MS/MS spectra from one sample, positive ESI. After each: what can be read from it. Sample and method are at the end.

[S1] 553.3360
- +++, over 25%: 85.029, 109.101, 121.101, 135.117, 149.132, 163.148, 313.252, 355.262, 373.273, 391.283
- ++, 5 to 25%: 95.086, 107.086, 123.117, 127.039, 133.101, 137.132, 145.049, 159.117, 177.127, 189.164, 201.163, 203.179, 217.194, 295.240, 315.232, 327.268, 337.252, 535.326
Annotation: Tentative composition C30H49O9+. Confidence 0.80. tR 358 s.
Fragment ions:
  m/z 85.029 C4H5O2+
  m/z 95.086 C7H11+
  m/z 107.086 C8H11+
  m/z 109.101 C8H13+
  m/z 121.101 C9H13+
  m/z 123.117 C9H15+
  m/z 127.039 C6H7O3+
  m/z 133.101 C10H13+
  m/z 135.117 C10H15+
  m/z 137.132 C10H17+
  m/z 145.049 C6H9O4+
  m/z 149.132 C11H17+
  m/z 159.117 C12H15+
  m/z 163.148 C12H19+
  m/z 177.127 C12H17O+
  m/z 189.164 C14H21+
  m/z 203.179 C15H23+
  m/z 217.194 C16H25+
  m/z 313.252 C22H33O+
  m/z 315.232 C21H31O2+
  m/z 327.268 C23H35O+
  m/z 355.262 C24H35O2+
  m/z 373.273 C24H37O3+
  m/z 391.283 C24H39O4+
  m/z 535.326 C30H47O8+

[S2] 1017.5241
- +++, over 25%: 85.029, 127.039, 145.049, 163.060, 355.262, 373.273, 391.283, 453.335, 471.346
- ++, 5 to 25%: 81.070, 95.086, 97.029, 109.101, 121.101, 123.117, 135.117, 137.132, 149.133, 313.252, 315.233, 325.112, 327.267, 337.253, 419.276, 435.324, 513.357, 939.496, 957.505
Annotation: The ion is C50H81O21+. Confidence 0.98. tR 359 s.
Fragment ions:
  m/z 81.070 C6H9+
  m/z 85.029 C4H5O2+
  m/z 95.086 C7H11+
  m/z 97.029 C5H5O2+
  m/z 109.101 C8H13+
  m/z 121.101 C9H13+
  m/z 123.117 C9H15+
  m/z 127.039 C6H7O3+
  m/z 135.117 C10H15+
  m/z 137.132 C10H17+
  m/z 145.049 C6H9O4+
  m/z 149.133 C11H17+
  m/z 163.060 C6H11O5+
  m/z 313.252 C22H33O+
  m/z 315.233 C21H31O2+
  m/z 325.112 C12H21O10+
  m/z 327.267 C23H35O+
  m/z 337.253 C24H33O+
  m/z 355.262 C24H35O2+
  m/z 373.273 C24H37O3+
  m/z 391.283 C24H39O4+
  m/z 453.335 C30H45O3+
  m/z 471.346 C30H47O4+
  m/z 513.357 C32H49O5+
  m/z 939.496 C48H75O18+
  m/z 957.505 C48H77O19+

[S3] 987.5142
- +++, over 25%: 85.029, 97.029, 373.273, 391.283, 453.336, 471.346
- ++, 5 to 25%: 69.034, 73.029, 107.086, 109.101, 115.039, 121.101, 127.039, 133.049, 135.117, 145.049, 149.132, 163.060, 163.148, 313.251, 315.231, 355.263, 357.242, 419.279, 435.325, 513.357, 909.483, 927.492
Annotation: Ion C49H79O20+, likely [M+H]+ of C49H78O20; structure open. Confidence 0.95. tR 363 s.
Fragment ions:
  m/z 69.034 C4H5O+
  m/z 73.029 C3H5O2+
  m/z 85.029 C4H5O2+
  m/z 97.029 C5H5O2+
  m/z 107.086 C8H11+
  m/z 109.101 C8H13+
  m/z 115.039 C5H7O3+
  m/z 121.101 C9H13+
  m/z 127.039 C6H7O3+
  m/z 133.049 C5H9O4+
  m/z 135.117 C10H15+
  m/z 145.049 C6H9O4+
  m/z 149.132 C11H17+
  m/z 163.060 C6H11O5+
  m/z 163.148 C12H19+
  m/z 313.251 C22H33O+
  m/z 315.231 C21H31O2+
  m/z 355.263 C24H35O2+
  m/z 357.242 C23H33O3+
  m/z 373.273 C24H37O3+
  m/z 391.283 C24H39O4+
  m/z 419.279 C25H39O5+
  m/z 435.325 C30H43O2+
  m/z 453.336 C30H45O3+
  m/z 471.346 C30H47O4+
  m/z 513.357 C32H49O5+
  m/z 909.483 C47H73O17+
  m/z 927.492 C47H75O18+

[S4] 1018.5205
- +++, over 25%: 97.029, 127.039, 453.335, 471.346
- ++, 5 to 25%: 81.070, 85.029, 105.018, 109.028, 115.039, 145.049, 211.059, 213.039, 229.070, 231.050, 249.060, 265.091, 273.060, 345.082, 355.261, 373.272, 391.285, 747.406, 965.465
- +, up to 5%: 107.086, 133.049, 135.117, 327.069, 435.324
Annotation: Ion C49H80NO21+, likely [M+NH4]+ of C49H76O21; structure open. Confidence 0.99. tR 363 s.
Fragment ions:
  m/z 81.070 C6H9+
  m/z 85.029 C4H5O2+
  m/z 97.029 C5H5O2+
  m/z 105.018 C3H5O4+
  m/z 107.086 C8H11+
  m/z 109.028 C6H5O2+
  m/z 115.039 C5H7O3+
  m/z 127.039 C6H7O3+
  m/z 133.049 C5H9O4+
  m/z 135.117 C10H15+
  m/z 145.049 C6H9O4+
  m/z 211.059 C10H11O5+
  m/z 213.039 C9H9O6+
  m/z 229.070 C10H13O6+
  m/z 231.050 C9H11O7+
  m/z 249.060 C9H13O8+
  m/z 265.091 C10H17O8+
  m/z 273.060 C11H13O8+
  m/z 345.082 C14H17O10+
  m/z 373.272 C24H37O3+
  m/z 391.285 C24H39O4+
  m/z 435.324 C30H43O2+
  m/z 453.335 C30H45O3+
  m/z 471.346 C30H47O4+

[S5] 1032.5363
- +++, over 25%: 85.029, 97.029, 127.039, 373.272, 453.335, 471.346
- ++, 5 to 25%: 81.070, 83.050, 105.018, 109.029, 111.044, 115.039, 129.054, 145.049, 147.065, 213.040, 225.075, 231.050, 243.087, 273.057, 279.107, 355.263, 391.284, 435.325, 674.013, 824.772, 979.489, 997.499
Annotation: Ion C50H82NO21+, likely [M+NH4]+ of C50H78O21; structure open. Confidence 0.92. tR 365 s.
Fragment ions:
  m/z 81.070 C6H9+
  m/z 83.050 C5H7O+
  m/z 85.029 C4H5O2+
  m/z 97.029 C5H5O2+
  m/z 105.018 C3H5O4+
  m/z 109.029 C6H5O2+
  m/z 111.044 C6H7O2+
  m/z 115.039 C5H7O3+
  m/z 127.039 C6H7O3+
  m/z 129.054 C6H9O3+
  m/z 145.049 C6H9O4+
  m/z 147.065 C6H11O4+
  m/z 213.040 C9H9O6+
  m/z 225.075 C11H13O5+
  m/z 231.050 C9H11O7+
  m/z 243.087 C11H15O6+
  m/z 279.107 C11H19O8+
  m/z 355.263 C24H35O2+
  m/z 373.272 C24H37O3+
  m/z 391.284 C24H39O4+
  m/z 435.325 C30H43O2+
  m/z 453.335 C30H45O3+
  m/z 471.346 C30H47O4+
  m/z 979.489 C50H75O19+
  m/z 997.499 C50H77O20+

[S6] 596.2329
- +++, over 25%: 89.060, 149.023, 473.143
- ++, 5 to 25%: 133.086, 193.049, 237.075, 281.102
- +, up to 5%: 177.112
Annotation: Ion C28H38NO13+, likely [M+NH4]+ of C28H34O13; structure open. Confidence 0.99. tR 367 s.
Fragment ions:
  m/z 89.060 C4H9O2+
  m/z 133.086 C6H13O3+
  m/z 149.023 C8H5O3+
  m/z 193.049 C10H9O4+
  m/z 237.075 C12H13O5+
  m/z 281.102 C14H17O6+
Ranked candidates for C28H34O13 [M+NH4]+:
  0.27 O=C(OCCOCCO)c1ccccc1C(=O)OCCOCCOC(=O)c1ccccc1C(=O)OCCOCCO
  0.73 not listed

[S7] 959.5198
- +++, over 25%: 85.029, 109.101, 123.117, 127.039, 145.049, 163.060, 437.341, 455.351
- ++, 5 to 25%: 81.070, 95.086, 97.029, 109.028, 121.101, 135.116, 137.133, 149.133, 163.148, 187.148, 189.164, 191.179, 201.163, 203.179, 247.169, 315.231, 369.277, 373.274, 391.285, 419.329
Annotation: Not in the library, but it fragments like Mogroside III (CC(CCC(OC1OC(COC2OC(CO)C(O)C(O)C2O)C(O)C(O)C1O)C(C)(C)O)C1CCC2(C)C3CC=C4C(CCC(OC5OC(CO)C(O)C(O)C5O)C4(C)C)C3(C)C(O)CC12C) offset by -4.0313 = -H4. So [M+H]+ of C48H78O19. The scaffold is a hypothesis. tR 367 s.
Fragment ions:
  m/z 81.070 C6H9+
  m/z 85.029 C4H5O2+
  m/z 95.086 C7H11+
  m/z 97.029 C5H5O2+
  m/z 109.028 C6H5O2+
  m/z 109.101 C8H13+
  m/z 121.101 C9H13+
  m/z 123.117 C9H15+
  m/z 127.039 C6H7O3+
  m/z 135.116 C10H15+
  m/z 137.133 C10H17+
  m/z 145.049 C6H9O4+
  m/z 149.133 C11H17+
  m/z 163.060 C6H11O5+
  m/z 187.148 C14H19+
  m/z 189.164 C14H21+
  m/z 191.179 C14H23+
  m/z 203.179 C15H23+
  m/z 419.329 C30H43O+
  m/z 437.341 C30H45O2+
  m/z 455.351 C30H47O3+

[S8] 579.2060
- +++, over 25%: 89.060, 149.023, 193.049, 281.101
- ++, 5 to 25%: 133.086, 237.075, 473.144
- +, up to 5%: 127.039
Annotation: Ion C28H35O13+, likely [M+H]+ of C28H34O13; structure open. Confidence 0.97. tR 368 s.
Fragment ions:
  m/z 89.060 C4H9O2+
  m/z 133.086 C6H13O3+
  m/z 149.023 C8H5O3+
  m/z 193.049 C10H9O4+
  m/z 237.075 C12H13O5+
  m/z 281.101 C14H17O6+
  m/z 473.144 C24H25O10+
Ranked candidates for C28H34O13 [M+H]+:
  0.25 O=C(OCCOCCO)c1ccccc1C(=O)OCCOCCOC(=O)c1ccccc1C(=O)OCCOCCO
  0.75 not listed

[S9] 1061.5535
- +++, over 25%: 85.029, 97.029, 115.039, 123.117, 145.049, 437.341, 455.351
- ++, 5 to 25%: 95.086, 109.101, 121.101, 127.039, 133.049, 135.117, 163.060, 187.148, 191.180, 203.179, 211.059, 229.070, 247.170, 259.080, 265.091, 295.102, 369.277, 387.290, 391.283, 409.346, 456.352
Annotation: The ion is C52H85O22+. Confidence 1.00. tR 372 s.
Fragment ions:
  m/z 85.029 C4H5O2+
  m/z 95.086 C7H11+
  m/z 97.029 C5H5O2+
  m/z 109.101 C8H13+
  m/z 115.039 C5H7O3+
  m/z 121.101 C9H13+
  m/z 123.117 C9H15+
  m/z 127.039 C6H7O3+
  m/z 133.049 C5H9O4+
  m/z 135.117 C10H15+
  m/z 145.049 C6H9O4+
  m/z 163.060 C6H11O5+
  m/z 187.148 C14H19+
  m/z 191.180 C14H23+
  m/z 203.179 C15H23+
  m/z 211.059 C10H11O5+
  m/z 229.070 C10H13O6+
  m/z 247.170 C16H23O2+
  m/z 259.080 C11H15O7+
  m/z 265.091 C10H17O8+
  m/z 295.102 C11H19O9+
  m/z 369.277 C25H37O2+
  m/z 387.290 C25H39O3+
  m/z 391.283 C24H39O4+
  m/z 409.346 C29H45O+
  m/z 437.341 C30H45O2+
  m/z 455.351 C30H47O3+

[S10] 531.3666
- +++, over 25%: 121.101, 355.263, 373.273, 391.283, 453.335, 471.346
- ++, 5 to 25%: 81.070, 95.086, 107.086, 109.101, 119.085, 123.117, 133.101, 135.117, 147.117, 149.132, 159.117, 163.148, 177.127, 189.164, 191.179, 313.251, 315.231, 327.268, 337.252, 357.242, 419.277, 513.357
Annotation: The ion is C32H51O6+. Confidence 0.98. tR 374 s.
Fragment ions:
  m/z 81.070 C6H9+
  m/z 95.086 C7H11+
  m/z 107.086 C8H11+
  m/z 109.101 C8H13+
  m/z 119.085 C9H11+
  m/z 121.101 C9H13+
  m/z 123.117 C9H15+
  m/z 133.101 C10H13+
  m/z 135.117 C10H15+
  m/z 147.117 C11H15+
  m/z 149.132 C11H17+
  m/z 159.117 C12H15+
  m/z 163.148 C12H19+
  m/z 177.127 C12H17O+
  m/z 189.164 C14H21+
  m/z 191.179 C14H23+
  m/z 315.231 C21H31O2+
  m/z 327.268 C23H35O+
  m/z 337.252 C24H33O+
  m/z 355.263 C24H35O2+
  m/z 357.242 C23H33O3+
  m/z 373.273 C24H37O3+
  m/z 391.283 C24H39O4+
  m/z 453.335 C30H45O3+
  m/z 471.346 C30H47O4+
  m/z 513.357 C32H49O5+

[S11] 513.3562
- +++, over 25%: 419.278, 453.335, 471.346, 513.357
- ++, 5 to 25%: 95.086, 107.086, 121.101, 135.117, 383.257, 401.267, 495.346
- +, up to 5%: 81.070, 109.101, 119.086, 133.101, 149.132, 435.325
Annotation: Tentative composition C32H49O5+. Confidence 0.82. tR 374 s.
Fragment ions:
  m/z 95.086 C7H11+
  m/z 107.086 C8H11+
  m/z 109.101 C8H13+
  m/z 119.086 C9H11+
  m/z 121.101 C9H13+
  m/z 135.117 C10H15+
  m/z 383.257 C25H35O3+
  m/z 419.278 C25H39O5+
  m/z 435.325 C30H43O2+
  m/z 453.335 C30H45O3+
  m/z 471.346 C30H47O4+
  m/z 495.346 C32H47O4+
  m/z 513.357 precursor

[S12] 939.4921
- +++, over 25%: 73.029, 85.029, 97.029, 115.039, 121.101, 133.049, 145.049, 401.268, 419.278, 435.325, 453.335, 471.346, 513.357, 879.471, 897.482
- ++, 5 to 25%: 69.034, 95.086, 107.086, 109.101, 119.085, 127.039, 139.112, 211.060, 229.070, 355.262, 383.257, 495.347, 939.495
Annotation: The ion is C48H75O18+. Confidence 0.97. tR 374 s.
Fragment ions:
  m/z 69.034 C4H5O+
  m/z 73.029 C3H5O2+
  m/z 85.029 C4H5O2+
  m/z 95.086 C7H11+
  m/z 97.029 C5H5O2+
  m/z 107.086 C8H11+
  m/z 109.101 C8H13+
  m/z 115.039 C5H7O3+
  m/z 119.085 C9H11+
  m/z 121.101 C9H13+
  m/z 127.039 C6H7O3+
  m/z 133.049 C5H9O4+
  m/z 139.112 C9H15O+
  m/z 145.049 C6H9O4+
  m/z 211.060 C10H11O5+
  m/z 229.070 C10H13O6+
  m/z 355.262 C24H35O2+
  m/z 383.257 C25H35O3+
  m/z 401.268 C25H37O4+
  m/z 419.278 C25H39O5+
  m/z 435.325 C30H43O2+
  m/z 453.335 C30H45O3+
  m/z 471.346 C30H47O4+
  m/z 495.347 C32H47O4+
  m/z 513.357 C32H49O5+
  m/z 879.471 C46H71O16+
  m/z 897.482 C46H73O17+
  m/z 939.495 precursor

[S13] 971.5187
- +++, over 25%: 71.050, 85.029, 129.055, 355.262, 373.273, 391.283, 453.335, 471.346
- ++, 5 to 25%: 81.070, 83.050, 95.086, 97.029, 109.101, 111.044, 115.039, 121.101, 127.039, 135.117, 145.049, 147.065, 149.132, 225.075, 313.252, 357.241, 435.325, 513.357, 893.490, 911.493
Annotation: Ion C49H79O19+, likely [M+H]+ of C49H78O19; structure open. Confidence 0.96. tR 377 s.
Fragment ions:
  m/z 71.050 C4H7O+
  m/z 81.070 C6H9+
  m/z 83.050 C5H7O+
  m/z 85.029 C4H5O2+
  m/z 95.086 C7H11+
  m/z 97.029 C5H5O2+
  m/z 109.101 C8H13+
  m/z 111.044 C6H7O2+
  m/z 115.039 C5H7O3+
  m/z 121.101 C9H13+
  m/z 127.039 C6H7O3+
  m/z 129.055 C6H9O3+
  m/z 135.117 C10H15+
  m/z 145.049 C6H9O4+
  m/z 147.065 C6H11O4+
  m/z 149.132 C11H17+
  m/z 313.252 C22H33O+
  m/z 355.262 C24H35O2+
  m/z 357.241 C23H33O3+
  m/z 373.273 C24H37O3+
  m/z 391.283 C24H39O4+
  m/z 435.325 C30H43O2+
  m/z 453.335 C30H45O3+
  m/z 471.346 C30H47O4+
  m/z 513.357 C32H49O5+
  m/z 893.490 C47H73O16+

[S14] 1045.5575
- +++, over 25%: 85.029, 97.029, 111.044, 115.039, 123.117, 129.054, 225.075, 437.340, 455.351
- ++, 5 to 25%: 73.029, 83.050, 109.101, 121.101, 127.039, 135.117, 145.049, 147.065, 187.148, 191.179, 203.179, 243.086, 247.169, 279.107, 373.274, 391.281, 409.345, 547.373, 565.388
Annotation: Neutral formula C52H84O21 ([M+H]+); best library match Jujuboside B, SMILES CC(C)=CC1CC(C)(O)C2C3CCC4C5(C)CCC(OC6OCC(O)C(OC7OC(CO)C(O)C(O)C7OC7OCC(O)C(O)C7O)C6OC6OC(C)C(O)C(O)C6O)C(C)(C)C5CCC4(C)C34COC2(C4)O1. Stereochemistry is not determined. tR 378 s.
Fragment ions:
  m/z 73.029 C3H5O2+
  m/z 83.050 C5H7O+
  m/z 85.029 C4H5O2+
  m/z 97.029 C5H5O2+
  m/z 109.101 C8H13+
  m/z 111.044 C6H7O2+
  m/z 115.039 C5H7O3+
  m/z 123.117 C9H15+
  m/z 127.039 C6H7O3+
  m/z 129.054 C6H9O3+
  m/z 135.117 C10H15+
  m/z 145.049 C6H9O4+
  m/z 147.065 C6H11O4+
  m/z 187.148 C14H19+
  m/z 191.179 C14H23+
  m/z 203.179 C15H23+
  m/z 225.075 C11H13O5+
  m/z 243.086 C11H15O6+
  m/z 247.169 C16H23O2+
  m/z 279.107 C11H19O8+
  m/z 373.274 C24H37O3+
  m/z 409.345 C29H45O+
  m/z 437.340 C30H45O2+
  m/z 455.351 C30H47O3+

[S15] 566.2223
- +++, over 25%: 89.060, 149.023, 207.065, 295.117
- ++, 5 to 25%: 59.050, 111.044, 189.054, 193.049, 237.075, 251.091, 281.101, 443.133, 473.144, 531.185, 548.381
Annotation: Ion C27H36NO12+, likely [M+NH4]+ of C27H32O12; structure open. Confidence 0.97. tR 383 s.
Fragment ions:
  m/z 59.050 C3H7O+
  m/z 89.060 C4H9O2+
  m/z 111.044 C6H7O2+
  m/z 149.023 C8H5O3+
  m/z 189.054 C11H9O3+
  m/z 193.049 C10H9O4+
  m/z 207.065 C11H11O4+
  m/z 237.075 C12H13O5+
  m/z 251.091 C13H15O5+
  m/z 281.101 C14H17O6+
  m/z 295.117 C15H19O6+
  m/z 473.144 C24H25O10+
  m/z 531.185 C27H31O11+

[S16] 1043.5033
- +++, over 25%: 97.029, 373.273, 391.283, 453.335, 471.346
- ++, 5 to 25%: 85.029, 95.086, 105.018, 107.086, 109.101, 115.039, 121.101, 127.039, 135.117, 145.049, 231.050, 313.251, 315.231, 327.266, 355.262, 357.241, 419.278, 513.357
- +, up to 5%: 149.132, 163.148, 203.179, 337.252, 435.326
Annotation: The ion is C51H79O22+. Confidence 0.98. tR 387 s.
Fragment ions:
  m/z 85.029 C4H5O2+
  m/z 95.086 C7H11+
  m/z 97.029 C5H5O2+
  m/z 105.018 C3H5O4+
  m/z 107.086 C8H11+
  m/z 109.101 C8H13+
  m/z 115.039 C5H7O3+
  m/z 121.101 C9H13+
  m/z 127.039 C6H7O3+
  m/z 135.117 C10H15+
  m/z 145.049 C6H9O4+
  m/z 149.132 C11H17+
  m/z 163.148 C12H19+
  m/z 203.179 C15H23+
  m/z 231.050 C9H11O7+
  m/z 315.231 C21H31O2+
  m/z 337.252 C24H33O+
  m/z 355.262 C24H35O2+
  m/z 357.241 C23H33O3+
  m/z 373.273 C24H37O3+
  m/z 391.283 C24H39O4+
  m/z 419.278 C25H39O5+
  m/z 435.326 C30H43O2+
  m/z 453.335 C30H45O3+
  m/z 471.346 C30H47O4+
  m/z 513.357 C32H49O5+

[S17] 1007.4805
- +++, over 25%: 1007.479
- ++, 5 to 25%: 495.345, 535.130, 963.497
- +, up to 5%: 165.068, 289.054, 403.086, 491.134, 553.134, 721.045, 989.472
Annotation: The ion is C49H76NaO20+. Confidence 0.94. tR 392 s.
Fragment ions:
  m/z 289.054 C9H14NaO9+
  m/z 491.134 C27H23O9+
  m/z 963.497 C48H76NaO18+
  m/z 989.472 C49H74NaO19+
  m/z 1007.479 precursor
Ranked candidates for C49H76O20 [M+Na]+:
  0.15 CC(C)=CC1CC(C)(O)C2C3CCC4C5(C)CCC(OC6OCC(O)C(OC7OC(CO)C(O)C(O)C7O)C6OC6OC(COC(=O)CC(=O)O)C(O)C6O)C(C)(C)C5CCC4(C)C34COC2(C4)O1
  0.03 CC1(C)CCC2(C(=O)O)CCC3(C)C(=CCC4C5(C)CCC(OC6OCC(O)C(OC7OCC(O)C(O)C7OC7OC(COC(=O)CC(=O)O)C(O)C(O)C7O)C6O)C(C)(CO)C5CCC43C)C2C1 (in silico)
  0.82 not listed

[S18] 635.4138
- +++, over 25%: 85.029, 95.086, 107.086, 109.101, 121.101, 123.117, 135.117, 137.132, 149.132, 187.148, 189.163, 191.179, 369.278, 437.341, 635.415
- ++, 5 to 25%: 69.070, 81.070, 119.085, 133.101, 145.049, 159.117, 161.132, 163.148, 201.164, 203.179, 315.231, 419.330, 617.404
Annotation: Ion C36H59O9+, likely [M+H]+ of C36H58O9; structure open. Confidence 0.83. tR 394 s.
Fragment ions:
  m/z 69.070 C5H9+
  m/z 81.070 C6H9+
  m/z 85.029 C4H5O2+
  m/z 95.086 C7H11+
  m/z 107.086 C8H11+
  m/z 109.101 C8H13+
  m/z 119.085 C9H11+
  m/z 121.101 C9H13+
  m/z 123.117 C9H15+
  m/z 133.101 C10H13+
  m/z 135.117 C10H15+
  m/z 137.132 C10H17+
  m/z 145.049 C6H9O4+
  m/z 149.132 C11H17+
  m/z 159.117 C12H15+
  m/z 161.132 C12H17+
  m/z 163.148 C12H19+
  m/z 187.148 C14H19+
  m/z 189.163 C14H21+
  m/z 191.179 C14H23+
  m/z 201.164 C15H21+
  m/z 203.179 C15H23+
  m/z 315.231 C21H31O2+
  m/z 369.278 C25H37O2+
  m/z 437.341 C30H45O2+
  m/z 617.404 C36H57O8+
  m/z 635.415 precursor

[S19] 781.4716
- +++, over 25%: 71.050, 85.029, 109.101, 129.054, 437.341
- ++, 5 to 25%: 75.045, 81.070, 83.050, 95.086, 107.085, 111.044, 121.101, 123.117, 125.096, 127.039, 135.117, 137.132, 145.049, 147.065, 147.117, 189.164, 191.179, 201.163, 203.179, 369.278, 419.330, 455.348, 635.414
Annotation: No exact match. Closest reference: alpha-Hederin, CC1OC(OC2C(OC3CCC4(C)C(CCC5(C)C4CC=C4C6CC(C)(C)CCC6(C(=O)O)CCC45C)C3(C)CO)OCC(O)C2O)C(O)C(O)C1O ([M+H]+ 751.4627), shifted by +30.0106 (+CH2O). Likely C42H68O13, observed as [M+H]+. Treat the relationship as a lead only. tR 395 s.
Fragment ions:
  m/z 71.050 C4H7O+
  m/z 81.070 C6H9+
  m/z 83.050 C5H7O+
  m/z 85.029 C4H5O2+
  m/z 95.086 C7H11+
  m/z 107.085 C8H11+
  m/z 109.101 C8H13+
  m/z 111.044 C6H7O2+
  m/z 121.101 C9H13+
  m/z 125.096 C8H13O+
  m/z 127.039 C6H7O3+
  m/z 129.054 C6H9O3+
  m/z 135.117 C10H15+
  m/z 145.049 C6H9O4+
  m/z 147.065 C6H11O4+
  m/z 147.117 C11H15+
  m/z 189.164 C14H21+
  m/z 191.179 C14H23+
  m/z 201.163 C15H21+
  m/z 203.179 C15H23+
  m/z 437.341 C30H45O2+

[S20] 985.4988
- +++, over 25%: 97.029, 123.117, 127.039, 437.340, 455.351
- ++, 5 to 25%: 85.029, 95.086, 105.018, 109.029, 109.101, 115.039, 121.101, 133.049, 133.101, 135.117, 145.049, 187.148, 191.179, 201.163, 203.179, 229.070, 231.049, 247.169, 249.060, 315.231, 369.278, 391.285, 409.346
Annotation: The ion is C49H77O20+. Confidence 0.98. tR 398 s.
Fragment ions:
  m/z 85.029 C4H5O2+
  m/z 95.086 C7H11+
  m/z 97.029 C5H5O2+
  m/z 105.018 C3H5O4+
  m/z 109.029 C6H5O2+
  m/z 109.101 C8H13+
  m/z 115.039 C5H7O3+
  m/z 121.101 C9H13+
  m/z 123.117 C9H15+
  m/z 127.039 C6H7O3+
  m/z 133.049 C5H9O4+
  m/z 133.101 C10H13+
  m/z 135.117 C10H15+
  m/z 145.049 C6H9O4+
  m/z 187.148 C14H19+
  m/z 191.179 C14H23+
  m/z 201.163 C15H21+
  m/z 203.179 C15H23+
  m/z 229.070 C10H13O6+
  m/z 231.049 C9H11O7+
  m/z 247.169 C16H23O2+
  m/z 249.060 C9H13O8+
  m/z 315.231 C21H31O2+
  m/z 369.278 C25H37O2+
  m/z 391.285 C24H39O4+
  m/z 409.346 C29H45O+
  m/z 437.340 C30H45O2+
  m/z 455.351 C30H47O3+

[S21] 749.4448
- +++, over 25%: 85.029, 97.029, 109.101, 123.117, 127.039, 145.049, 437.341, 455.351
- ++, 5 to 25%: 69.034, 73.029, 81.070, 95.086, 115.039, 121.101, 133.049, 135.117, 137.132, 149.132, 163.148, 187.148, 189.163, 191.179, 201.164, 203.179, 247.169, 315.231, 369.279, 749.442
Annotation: The ion is C41H65O12+. Confidence 0.96. tR 400 s.
Fragment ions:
  m/z 69.034 C4H5O+
  m/z 73.029 C3H5O2+
  m/z 81.070 C6H9+
  m/z 85.029 C4H5O2+
  m/z 95.086 C7H11+
  m/z 97.029 C5H5O2+
  m/z 109.101 C8H13+
  m/z 115.039 C5H7O3+
  m/z 121.101 C9H13+
  m/z 123.117 C9H15+
  m/z 127.039 C6H7O3+
  m/z 133.049 C5H9O4+
  m/z 135.117 C10H15+
  m/z 137.132 C10H17+
  m/z 145.049 C6H9O4+
  m/z 149.132 C11H17+
  m/z 163.148 C12H19+
  m/z 187.148 C14H19+
  m/z 189.163 C14H21+
  m/z 191.179 C14H23+
  m/z 201.164 C15H21+
  m/z 203.179 C15H23+
  m/z 247.169 C16H23O2+
  m/z 315.231 C21H31O2+
  m/z 369.279 C25H37O2+
  m/z 437.341 C30H45O2+
  m/z 455.351 C30H47O3+
  m/z 749.442 precursor

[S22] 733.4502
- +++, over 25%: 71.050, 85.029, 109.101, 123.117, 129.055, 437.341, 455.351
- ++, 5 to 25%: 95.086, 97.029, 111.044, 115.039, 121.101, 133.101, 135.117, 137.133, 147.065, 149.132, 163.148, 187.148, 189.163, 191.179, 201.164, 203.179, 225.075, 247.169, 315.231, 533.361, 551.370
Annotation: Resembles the [M+H]+ spectrum of alpha-Hederin (CC1OC(OC2C(OC3CCC4(C)C(CCC5(C)C4CC=C4C6CC(C)(C)CCC6(C(=O)O)CCC45C)C3(C)CO)OCC(O)C2O)C(O)C(O)C1O, m/z 751.4627); the precursor differs by -H2O. That gives C41H65O11+. The formula is firmer than the structure. tR 401 s.
Fragment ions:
  m/z 71.050 C4H7O+
  m/z 85.029 C4H5O2+
  m/z 95.086 C7H11+
  m/z 97.029 C5H5O2+
  m/z 109.101 C8H13+
  m/z 111.044 C6H7O2+
  m/z 115.039 C5H7O3+
  m/z 121.101 C9H13+
  m/z 129.055 C6H9O3+
  m/z 133.101 C10H13+
  m/z 135.117 C10H15+
  m/z 147.065 C6H11O4+
  m/z 149.132 C11H17+
  m/z 163.148 C12H19+
  m/z 187.148 C14H19+
  m/z 189.163 C14H21+
  m/z 191.179 C14H23+
  m/z 201.164 C15H21+
  m/z 203.179 C15H23+
  m/z 225.075 C11H13O5+
  m/z 247.169 C16H23O2+
  m/z 437.341 C30H45O2+
  m/z 455.351 C30H47O3+

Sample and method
Species: Ceanothus americanus
Instrument: Orbitrap Fusion
Setting: botanical garden, adult live plants
Material: leaf
Dataset: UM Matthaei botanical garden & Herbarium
